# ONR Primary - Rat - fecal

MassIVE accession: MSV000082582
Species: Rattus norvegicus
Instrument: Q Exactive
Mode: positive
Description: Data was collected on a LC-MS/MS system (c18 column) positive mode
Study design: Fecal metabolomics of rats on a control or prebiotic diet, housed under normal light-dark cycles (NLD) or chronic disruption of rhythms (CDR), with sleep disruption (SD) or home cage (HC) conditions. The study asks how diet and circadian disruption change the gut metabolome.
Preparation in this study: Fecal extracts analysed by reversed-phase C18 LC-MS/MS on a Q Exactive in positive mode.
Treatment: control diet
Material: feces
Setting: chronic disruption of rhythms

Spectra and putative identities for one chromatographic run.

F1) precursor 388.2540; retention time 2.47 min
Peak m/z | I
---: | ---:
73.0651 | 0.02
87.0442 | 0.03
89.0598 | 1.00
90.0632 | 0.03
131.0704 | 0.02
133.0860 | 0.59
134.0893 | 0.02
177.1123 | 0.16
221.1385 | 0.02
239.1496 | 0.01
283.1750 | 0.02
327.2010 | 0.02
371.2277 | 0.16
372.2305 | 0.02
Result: Best structure, with high confidence: Octaethylene glycol, OCCOCCOCCOCCOCCOCCOCCOCCO (C16H34O9, [M+NH4]+).
Peak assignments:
  89.0598 C4H9O2+
  133.0860 C6H13O3+
  177.1123 C8H17O4+
  371.2277 C16H35O9+ loss of NH3
Candidates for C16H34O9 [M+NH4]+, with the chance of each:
  0.90 Octaethylene glycol, OCCOCCOCCOCCOCCOCCOCCOCCO
  0.10 other

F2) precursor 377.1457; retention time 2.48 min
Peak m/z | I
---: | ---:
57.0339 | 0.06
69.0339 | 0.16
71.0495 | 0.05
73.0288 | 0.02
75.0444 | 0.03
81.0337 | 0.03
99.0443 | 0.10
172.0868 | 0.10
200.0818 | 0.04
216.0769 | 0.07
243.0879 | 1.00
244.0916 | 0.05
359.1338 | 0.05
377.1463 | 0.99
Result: C17H20N4O6, seen as [M+H]+. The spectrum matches Riboflavin, Cc1cc2nc3c(O)nc(=O)nc-3n(CC(O)C(O)C(O)CO)c2cc1C (MSI level 2).
Peak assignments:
  57.0339 C3H5O+
  69.0339 C4H5O+
  71.0495 C4H7O+
  73.0288 C3H5O2+
  75.0444 C3H7O2+
  81.0337 C5H5O+
  99.0443 C5H7O2+
  172.0868 C10H10N3+
  200.0818 C11H10N3O+
  216.0769 C11H10N3O2+
  243.0879 C12H11N4O2+
  359.1338 C17H19N4O5+ loss of H2O
  377.1463 C17H21N4O6+ precursor

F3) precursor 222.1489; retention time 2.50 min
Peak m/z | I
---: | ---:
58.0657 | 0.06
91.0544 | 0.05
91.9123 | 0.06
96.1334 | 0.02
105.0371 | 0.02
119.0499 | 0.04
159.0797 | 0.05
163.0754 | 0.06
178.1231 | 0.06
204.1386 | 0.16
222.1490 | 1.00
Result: The ion is C13H20NO2+.
Peak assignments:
  58.0657 C3H8N+
  91.0544 C7H7+
  119.0499 C8H7O+
  159.0797 C11H11O+ loss of C2H9NO
  163.0754 C10H11O2+ loss of C3H9N
  178.1231 C11H16NO+ loss of C2H4O
  204.1386 C13H18NO+ loss of H2O
  222.1490 C13H20NO2+ precursor

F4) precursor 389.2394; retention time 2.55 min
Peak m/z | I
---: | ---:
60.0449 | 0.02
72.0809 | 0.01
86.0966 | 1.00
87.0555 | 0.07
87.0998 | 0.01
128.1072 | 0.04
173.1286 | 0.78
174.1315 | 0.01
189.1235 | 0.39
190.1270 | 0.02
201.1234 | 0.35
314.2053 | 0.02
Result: Likely formula C17H32N4O6 ([M+H]+, ion C17H33N4O6+).
Peak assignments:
  86.0966 C5H12N+
  87.0555 C3H7N2O+
  173.1286 C8H17N2O2+
  189.1235 C8H17N2O3+
  201.1234 C9H17N2O3+
Candidates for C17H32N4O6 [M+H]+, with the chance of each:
  0.12 CC(C)CC(NC(=O)C(N)CO)C(=O)NC(CC(C)C)C(=O)NCC(=O)O (in silico)
  0.03 CCC(C)C(NC(=O)C(N)CO)C(=O)NC(CC(C)C)C(=O)NCC(=O)O (in silico)
  0.85 other

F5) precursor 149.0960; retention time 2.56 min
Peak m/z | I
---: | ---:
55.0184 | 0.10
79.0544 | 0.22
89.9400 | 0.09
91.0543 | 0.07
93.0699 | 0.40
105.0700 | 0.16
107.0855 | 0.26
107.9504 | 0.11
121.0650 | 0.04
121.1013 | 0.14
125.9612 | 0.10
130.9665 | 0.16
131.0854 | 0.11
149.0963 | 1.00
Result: The ion is C10H13O+.
Peak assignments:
  55.0184 C3H3O+ loss of C7H10
  79.0544 C6H7+ loss of C4H6O
  91.0543 C7H7+ loss of C3H6O
  93.0699 C7H9+ loss of C3H4O
  105.0700 C8H9+ loss of C2H4O
  107.0855 C8H11+ loss of C2H2O
  121.0650 C8H9O+ loss of C2H4
  121.1013 C9H13+ loss of CO
  131.0854 C10H11+ loss of H2O
  149.0963 C10H13O+ precursor

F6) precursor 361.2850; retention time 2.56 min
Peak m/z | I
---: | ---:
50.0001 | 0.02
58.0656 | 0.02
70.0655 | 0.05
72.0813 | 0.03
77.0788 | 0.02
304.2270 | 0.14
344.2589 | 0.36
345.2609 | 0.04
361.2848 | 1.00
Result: Likely formula C22H36N2O2 ([M+H]+, ion C22H37N2O2+).
Peak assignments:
  58.0656 C3H8N+
  70.0655 C4H8N+
  72.0813 C4H10N+
  304.2270 C19H30NO2+ loss of C3H7N
  344.2589 C22H34NO2+ loss of NH3
  361.2848 C22H37N2O2+ precursor
Candidates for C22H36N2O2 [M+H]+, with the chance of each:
  0.16 CC12CCC3C(CC(O)C4CC(=NCCCN)CCC43C)C1CCC2=O (in silico)
  0.07 CC12CCC3C(CCC4CC(=NOCCCN)CCC43C)C1CCC2=O
  0.05 CC1=C2CC3C(CC2(C)CCC1)OC(=O)C3CN(C)C1CCN(C)CC1
  0.72 other

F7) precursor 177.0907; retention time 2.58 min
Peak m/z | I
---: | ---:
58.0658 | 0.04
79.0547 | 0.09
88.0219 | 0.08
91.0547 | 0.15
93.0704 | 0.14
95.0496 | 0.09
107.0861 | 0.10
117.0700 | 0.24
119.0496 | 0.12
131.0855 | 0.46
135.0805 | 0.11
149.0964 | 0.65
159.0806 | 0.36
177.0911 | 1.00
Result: Likely formula C11H12O2 ([M+H]+, ion C11H13O2+).
Peak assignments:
  79.0547 C6H7+ loss of C5H6O2
  91.0547 C7H7+ loss of C4H6O2
  93.0704 C7H9+ loss of C4H4O2
  95.0496 C6H7O+ loss of C5H6O
  107.0861 C8H11+ loss of C3H2O2
  117.0700 C9H9+ loss of C2H4O2
  119.0496 C8H7O+ loss of C3H6O
  131.0855 C10H11+ loss of CH2O2
  135.0805 C9H11O+ loss of C2H2O
  149.0964 C10H13O+ loss of CO
  159.0806 C11H11O+ loss of H2O
  177.0911 C11H13O2+ precursor
Candidates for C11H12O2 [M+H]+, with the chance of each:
  0.06 tetracyclo[6.3.0.02,6.05,9]undecane-3,11-dione, O=C1CC2C3CC(=O)C4C3CC2C14
  0.04 2,3a,5,6,7,7a-hexahydro-1H-cyclopenta[a]pentalene-3,4-dione, O=C1CCC2=C1C1C(=O)CCC1C2
  0.90 other

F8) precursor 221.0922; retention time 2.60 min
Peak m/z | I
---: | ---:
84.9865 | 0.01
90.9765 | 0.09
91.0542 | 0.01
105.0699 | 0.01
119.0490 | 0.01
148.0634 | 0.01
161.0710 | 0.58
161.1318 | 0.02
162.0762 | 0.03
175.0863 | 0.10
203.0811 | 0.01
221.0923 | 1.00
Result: Likely formula C11H12N2O3 ([M+H]+, ion C11H13N2O3+).
Peak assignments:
  161.0710 C9H9N2O+ loss of C2H4O2
  175.0863 C10H11N2O+ loss of CH2O2
  221.0923 C11H13N2O3+ precursor

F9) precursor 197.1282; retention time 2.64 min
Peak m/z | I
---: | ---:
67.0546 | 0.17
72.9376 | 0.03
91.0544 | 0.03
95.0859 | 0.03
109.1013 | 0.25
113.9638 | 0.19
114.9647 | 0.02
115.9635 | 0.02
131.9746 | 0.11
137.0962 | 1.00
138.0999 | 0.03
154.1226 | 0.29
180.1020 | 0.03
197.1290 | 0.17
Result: The ion is C10H17N2O2+.
Peak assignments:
  67.0546 C5H7+
  109.1013 C8H13+ loss of C2H4N2O2
  137.0962 C9H13O+ loss of CH4N2O
  154.1226 C9H16NO+ loss of HNCO
  197.1290 C10H17N2O2+ precursor

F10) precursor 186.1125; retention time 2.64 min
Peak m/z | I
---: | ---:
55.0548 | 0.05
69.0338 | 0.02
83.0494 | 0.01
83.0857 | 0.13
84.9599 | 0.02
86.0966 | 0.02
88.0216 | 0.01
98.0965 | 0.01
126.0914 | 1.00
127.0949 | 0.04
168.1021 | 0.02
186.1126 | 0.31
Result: The ion is C9H16NO3+.
Peak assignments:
  55.0548 C4H7+
  83.0857 C6H11+
  126.0914 C7H12NO+ loss of C2H4O2
  186.1126 C9H16NO3+ precursor

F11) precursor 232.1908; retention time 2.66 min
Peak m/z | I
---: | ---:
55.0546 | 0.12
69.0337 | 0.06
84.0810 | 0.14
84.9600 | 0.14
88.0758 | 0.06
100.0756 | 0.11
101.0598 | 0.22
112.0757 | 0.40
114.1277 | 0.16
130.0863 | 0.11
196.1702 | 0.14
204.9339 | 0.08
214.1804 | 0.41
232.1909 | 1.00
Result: Likely formula C12H25NO3 ([M+H]+, ion C12H26NO3+).
Peak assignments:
  55.0546 C4H7+
  69.0337 C4H5O+
  84.0810 C5H10N+
  88.0758 C4H10NO+
  100.0756 C5H10NO+
  101.0598 C5H9O2+
  112.0757 C6H10NO+
  114.1277 C7H16N+
  130.0863 C6H12NO2+
  196.1702 C12H22NO+ loss of 2 H2O
  214.1804 C12H24NO2+ loss of H2O
  232.1909 C12H26NO3+ precursor

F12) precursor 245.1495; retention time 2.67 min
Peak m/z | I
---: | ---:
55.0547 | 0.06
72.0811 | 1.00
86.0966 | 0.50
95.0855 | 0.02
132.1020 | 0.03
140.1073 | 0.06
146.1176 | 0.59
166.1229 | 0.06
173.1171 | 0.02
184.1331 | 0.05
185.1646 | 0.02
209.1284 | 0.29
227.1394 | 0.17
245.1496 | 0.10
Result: The ion is C11H21N2O4+.
Peak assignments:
  55.0547 C4H7+
  72.0811 C4H10N+
  86.0966 C5H12N+
  140.1073 C8H14NO+
  146.1176 C7H16NO2+ loss of C4H5NO2
  166.1229 C10H16NO+ loss of CH5NO3
  184.1331 C10H18NO2+ loss of CH3NO2
  209.1284 C11H17N2O2+ loss of 2 H2O
  227.1394 C11H19N2O3+ loss of H2O
  245.1496 C11H21N2O4+ precursor

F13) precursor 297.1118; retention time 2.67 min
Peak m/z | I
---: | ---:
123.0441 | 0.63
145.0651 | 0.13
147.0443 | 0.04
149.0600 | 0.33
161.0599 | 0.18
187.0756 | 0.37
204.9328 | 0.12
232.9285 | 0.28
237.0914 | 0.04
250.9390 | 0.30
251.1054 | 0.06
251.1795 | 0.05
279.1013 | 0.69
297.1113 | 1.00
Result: The ion is C18H17O4+.
Peak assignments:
  123.0441 C7H7O2+
  145.0651 C10H9O+
  147.0443 C9H7O2+
  149.0600 C9H9O2+
  161.0599 C10H9O2+
  187.0756 C12H11O2+
  237.0914 C16H13O2+ loss of C2H4O2
  279.1013 C18H15O3+ loss of H2O
  297.1113 C18H17O4+ precursor

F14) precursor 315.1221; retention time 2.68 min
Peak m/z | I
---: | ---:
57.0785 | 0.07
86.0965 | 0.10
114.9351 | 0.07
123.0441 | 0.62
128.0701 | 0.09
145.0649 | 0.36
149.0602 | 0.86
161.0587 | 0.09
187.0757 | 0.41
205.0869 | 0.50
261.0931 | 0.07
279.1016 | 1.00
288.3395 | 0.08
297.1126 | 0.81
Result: Best formula C18H18O5 as [M+H]+; not identified further.
Peak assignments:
  123.0441 C7H7O2+
  145.0649 C10H9O+
  149.0602 C9H9O2+
  187.0757 C12H11O2+
  205.0869 C12H13O3+
  279.1016 C18H15O3+ loss of 2 H2O
  297.1126 C18H17O4+ loss of H2O

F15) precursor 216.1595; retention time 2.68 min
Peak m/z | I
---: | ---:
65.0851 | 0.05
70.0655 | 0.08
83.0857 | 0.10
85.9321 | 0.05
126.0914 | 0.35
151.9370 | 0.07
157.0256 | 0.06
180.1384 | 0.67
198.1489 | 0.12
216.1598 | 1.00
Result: The ion is C11H22NO3+.
Peak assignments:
  70.0655 C4H8N+
  83.0857 C6H11+
  126.0914 C7H12NO+ loss of C4H10O2
  180.1384 C11H18NO+ loss of 2 H2O
  198.1489 C11H20NO2+ loss of H2O
  216.1598 C11H22NO3+ precursor

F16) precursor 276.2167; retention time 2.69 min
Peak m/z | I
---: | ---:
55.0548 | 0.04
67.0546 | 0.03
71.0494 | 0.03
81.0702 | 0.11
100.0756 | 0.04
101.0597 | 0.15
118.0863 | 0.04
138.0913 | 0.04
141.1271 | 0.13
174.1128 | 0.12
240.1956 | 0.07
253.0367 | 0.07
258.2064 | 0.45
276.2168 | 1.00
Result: Likely formula C14H29NO4 ([M+H]+, ion C14H30NO4+).
Peak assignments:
  55.0548 C4H7+
  67.0546 C5H7+
  71.0494 C4H7O+
  81.0702 C6H9+
  100.0756 C5H10NO+
  101.0597 C5H9O2+
  118.0863 C5H12NO2+
  138.0913 C8H12NO+
  141.1271 C9H17O+
  174.1128 C8H16NO3+
  240.1956 C14H26NO2+ loss of 2 H2O
  258.2064 C14H28NO3+ loss of H2O
  276.2168 C14H30NO4+ precursor

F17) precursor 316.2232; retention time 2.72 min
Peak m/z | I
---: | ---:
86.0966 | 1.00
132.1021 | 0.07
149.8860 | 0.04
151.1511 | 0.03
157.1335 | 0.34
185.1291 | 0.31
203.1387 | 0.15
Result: Likely formula C15H29N3O4 ([M+H]+, ion C15H30N3O4+).
Peak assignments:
  86.0966 C5H12N+
  132.1021 C6H14NO2+
  157.1335 C8H17N2O+
  185.1291 C9H17N2O2+
  203.1387 C9H19N2O3+
Candidates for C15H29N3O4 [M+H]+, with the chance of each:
  0.13 Leu-Ala-Leu, CC(C)CC(N)C(=O)NC(C)C(=O)NC(CC(C)C)C(=O)O
  0.87 other

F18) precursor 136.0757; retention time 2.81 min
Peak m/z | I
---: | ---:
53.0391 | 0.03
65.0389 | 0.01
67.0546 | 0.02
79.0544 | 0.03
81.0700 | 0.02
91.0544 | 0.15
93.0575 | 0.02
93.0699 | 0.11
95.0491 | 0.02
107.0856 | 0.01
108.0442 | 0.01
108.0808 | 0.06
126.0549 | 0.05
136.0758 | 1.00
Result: The ion is C8H10NO+.
Peak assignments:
  53.0391 C4H5+ loss of C4H5NO
  65.0389 C5H5+ loss of C3H5NO
  67.0546 C5H7+ loss of C3H3NO
  79.0544 C6H7+ loss of C2H3NO
  81.0700 C6H9+ loss of C2HNO
  91.0544 C7H7+ loss of CH3NO
  93.0699 C7H9+ loss of HNCO
  95.0491 C6H7O+ loss of C2H3N
  108.0442 C6H6NO+ loss of C2H4
  108.0808 C7H10N+ loss of CO
  136.0758 C8H10NO+ precursor

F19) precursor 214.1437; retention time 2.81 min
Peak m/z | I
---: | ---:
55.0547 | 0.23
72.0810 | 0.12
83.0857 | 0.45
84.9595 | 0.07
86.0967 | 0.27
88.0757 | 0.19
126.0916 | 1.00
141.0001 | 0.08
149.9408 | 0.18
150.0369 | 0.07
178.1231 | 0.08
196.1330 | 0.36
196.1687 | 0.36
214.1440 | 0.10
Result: The ion is C11H20NO3+.
Peak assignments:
  55.0547 C4H7+
  72.0810 C4H10N+
  83.0857 C6H11+
  86.0967 C5H12N+
  88.0757 C4H10NO+
  126.0916 C7H12NO+ loss of C4H8O2
  178.1231 C11H16NO+ loss of 2 H2O
  196.1330 C11H18NO2+ loss of H2O
  214.1440 C11H20NO3+ precursor

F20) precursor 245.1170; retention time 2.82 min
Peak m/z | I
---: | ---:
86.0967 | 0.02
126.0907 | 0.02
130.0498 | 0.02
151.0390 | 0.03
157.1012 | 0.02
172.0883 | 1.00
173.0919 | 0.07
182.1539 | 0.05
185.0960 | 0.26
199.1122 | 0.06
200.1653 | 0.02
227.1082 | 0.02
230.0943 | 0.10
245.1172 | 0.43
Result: The ion is C15H17O3+.
Peak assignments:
  172.0883 C12H12O+•
  185.0960 C13H13O+ loss of C2H4O2
  199.1122 C14H15O+ loss of CH2O2
  230.0943 C14H14O3+•
  245.1172 C15H17O3+ precursor

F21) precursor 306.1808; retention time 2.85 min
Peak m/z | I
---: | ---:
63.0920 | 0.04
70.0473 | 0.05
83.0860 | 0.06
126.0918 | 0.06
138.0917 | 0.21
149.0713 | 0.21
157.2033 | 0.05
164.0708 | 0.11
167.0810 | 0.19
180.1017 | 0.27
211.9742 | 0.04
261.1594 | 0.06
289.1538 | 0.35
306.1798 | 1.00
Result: Tentative composition C16H24N3O3+.
Peak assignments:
  83.0860 C6H11+
  126.0918 C7H12NO+
  138.0917 C8H12NO+
  149.0713 C8H9N2O+
  164.0708 C9H10NO2+
  167.0810 C8H11N2O2+
  180.1017 C10H14NO2+
  261.1594 C15H21N2O2+ loss of CH3NO
  289.1538 C16H21N2O3+ loss of NH3
  306.1798 C16H24N3O3+ precursor

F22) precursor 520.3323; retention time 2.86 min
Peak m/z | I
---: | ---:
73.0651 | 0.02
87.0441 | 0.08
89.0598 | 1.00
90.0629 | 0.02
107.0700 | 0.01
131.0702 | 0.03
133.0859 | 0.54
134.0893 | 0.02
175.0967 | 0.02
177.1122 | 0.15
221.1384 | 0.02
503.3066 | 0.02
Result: [M+NH4]+, C22H46O12, OCCOCCOCCOCCOCCOCCOCCOCCOCCOCCOCCO, undecaethylene glycol [level 2].
Peak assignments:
  73.0651 C4H9O+
  87.0441 C4H7O2+
  89.0598 C4H9O2+
  131.0702 C6H11O3+
  133.0859 C6H13O3+
  175.0967 C8H15O4+
  177.1122 C8H17O4+
  221.1384 C10H21O5+
  503.3066 C22H47O12+ loss of NH3

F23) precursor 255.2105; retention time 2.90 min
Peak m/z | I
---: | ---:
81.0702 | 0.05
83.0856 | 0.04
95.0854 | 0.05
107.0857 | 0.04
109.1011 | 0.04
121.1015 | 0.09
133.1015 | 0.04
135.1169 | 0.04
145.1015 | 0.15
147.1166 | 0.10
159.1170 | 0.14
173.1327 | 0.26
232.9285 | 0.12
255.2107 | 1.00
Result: The ion is C19H27+.
Peak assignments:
  81.0702 C6H9+
  83.0856 C6H11+
  95.0854 C7H11+
  107.0857 C8H11+
  109.1011 C8H13+
  121.1015 C9H13+
  133.1015 C10H13+
  135.1169 C10H15+
  145.1015 C11H13+
  147.1166 C11H15+
  159.1170 C12H15+ loss of C7H12
  173.1327 C13H17+ loss of C6H10
  255.2107 C19H27+ precursor
Candidates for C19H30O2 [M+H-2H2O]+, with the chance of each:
  0.08 CC12C=CCC1C1C(O)CC3CC(O)CCC3(C)C1CC2
  0.05 CC12C=CC3C(CCC4CC(O)CCC43C)C1CCC2O
  0.03 Cetadiol, CC12CCC3C(CC=C4CC(O)CCC43C)C1CC(O)C2
  0.84 other

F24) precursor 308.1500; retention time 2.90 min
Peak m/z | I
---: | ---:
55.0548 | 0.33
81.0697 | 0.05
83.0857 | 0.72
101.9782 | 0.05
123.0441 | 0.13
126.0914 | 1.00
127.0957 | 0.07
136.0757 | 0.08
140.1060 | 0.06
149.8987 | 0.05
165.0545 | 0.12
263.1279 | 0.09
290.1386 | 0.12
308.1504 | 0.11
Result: The ion is C16H22NO5+.
Peak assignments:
  55.0548 C4H7+
  81.0697 C6H9+
  83.0857 C6H11+
  123.0441 C7H7O2+
  126.0914 C7H12NO+
  136.0757 C8H10NO+
  165.0545 C9H9O3+
  263.1279 C15H19O4+ loss of CH3NO
  290.1386 C16H20NO4+ loss of H2O
  308.1504 C16H22NO5+ precursor

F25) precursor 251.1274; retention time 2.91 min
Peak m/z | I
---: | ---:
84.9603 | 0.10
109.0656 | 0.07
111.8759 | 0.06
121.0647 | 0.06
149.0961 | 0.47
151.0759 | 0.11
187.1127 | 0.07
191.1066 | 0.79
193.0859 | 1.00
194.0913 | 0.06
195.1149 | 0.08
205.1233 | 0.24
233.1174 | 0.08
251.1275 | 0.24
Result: Likely formula C14H18O4 ([M+H]+, ion C14H19O4+).
Peak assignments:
  109.0656 C7H9O+
  121.0647 C8H9O+
  149.0961 C10H13O+
  151.0759 C9H11O2+
  187.1127 C13H15O+ loss of CH2O2 + H2O
  191.1066 C12H15O2+ loss of C2H4O2
  193.0859 C11H13O3+ loss of C3H6O
  205.1233 C13H17O2+ loss of CH2O2
  233.1174 C14H17O3+ loss of H2O
  251.1275 C14H19O4+ precursor

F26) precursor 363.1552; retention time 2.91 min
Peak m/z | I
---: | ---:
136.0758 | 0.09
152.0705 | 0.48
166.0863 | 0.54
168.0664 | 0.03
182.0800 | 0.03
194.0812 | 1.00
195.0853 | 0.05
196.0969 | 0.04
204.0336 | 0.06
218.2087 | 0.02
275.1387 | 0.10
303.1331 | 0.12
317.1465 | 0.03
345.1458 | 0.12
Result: Tentative composition C18H23N2O6+.
Peak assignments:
  136.0758 C8H10NO+
  152.0705 C8H10NO2+
  166.0863 C9H12NO2+
  194.0812 C10H12NO3+
  275.1387 C15H19N2O3+ loss of C3H4O3
  303.1331 C16H19N2O4+ loss of C2H4O2
  345.1458 C18H21N2O5+ loss of H2O

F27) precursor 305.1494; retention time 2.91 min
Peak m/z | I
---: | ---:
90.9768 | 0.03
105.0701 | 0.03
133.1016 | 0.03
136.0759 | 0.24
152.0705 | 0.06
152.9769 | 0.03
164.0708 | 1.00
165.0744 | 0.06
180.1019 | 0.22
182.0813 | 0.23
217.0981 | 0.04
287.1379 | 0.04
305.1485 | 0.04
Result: The ion is C16H21N2O4+.
Peak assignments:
  136.0759 C8H10NO+
  152.0705 C8H10NO2+
  164.0708 C9H10NO2+
  180.1019 C10H14NO2+
  182.0813 C9H12NO3+
  287.1379 C16H19N2O3+ loss of H2O
  305.1485 C16H21N2O4+ precursor

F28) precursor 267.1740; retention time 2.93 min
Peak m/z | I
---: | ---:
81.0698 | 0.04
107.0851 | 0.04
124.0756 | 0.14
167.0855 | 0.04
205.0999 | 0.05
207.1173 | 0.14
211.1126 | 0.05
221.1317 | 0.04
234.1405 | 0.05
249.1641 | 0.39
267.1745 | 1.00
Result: The ion is C19H23O+.
Peak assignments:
  81.0698 C6H9+
  107.0851 C8H11+
  167.0855 C13H11+
  207.1173 C16H15+ loss of C3H8O
  211.1126 C15H15O+ loss of C4H8
  221.1317 C17H17+ loss of C2H6O
  234.1405 C18H18+•
  249.1641 C19H21+ loss of H2O
  267.1745 C19H23O+ precursor

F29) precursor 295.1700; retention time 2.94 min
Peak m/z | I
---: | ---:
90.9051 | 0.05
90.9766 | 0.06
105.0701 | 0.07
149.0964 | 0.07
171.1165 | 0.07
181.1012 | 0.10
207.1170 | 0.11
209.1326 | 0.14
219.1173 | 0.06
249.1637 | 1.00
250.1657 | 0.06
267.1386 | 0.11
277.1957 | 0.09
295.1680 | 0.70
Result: The ion is C20H23O2+.
Peak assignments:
  105.0701 C8H9+
  149.0964 C10H13O+
  171.1165 C13H15+
  181.1012 C14H13+
  207.1170 C16H15+ loss of C4H8O2
  209.1326 C16H17+ loss of C4H6O2
  219.1173 C17H15+ loss of C3H8O2
  249.1637 C19H21+ loss of CH2O2
  267.1386 C18H19O2+ loss of C2H4
  295.1680 C20H23O2+ precursor

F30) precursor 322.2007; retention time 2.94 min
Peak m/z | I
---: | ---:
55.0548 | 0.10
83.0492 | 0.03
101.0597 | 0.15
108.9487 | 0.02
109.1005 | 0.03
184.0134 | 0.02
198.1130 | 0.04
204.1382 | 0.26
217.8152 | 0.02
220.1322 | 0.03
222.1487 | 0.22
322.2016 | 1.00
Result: The ion is C18H28NO4+.
Peak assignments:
  55.0548 C4H7+
  83.0492 C5H7O+
  101.0597 C5H9O2+
  109.1005 C8H13+
  198.1130 C10H16NO3+
  204.1382 C13H18NO+
  222.1487 C13H20NO2+
  322.2016 C18H28NO4+ precursor
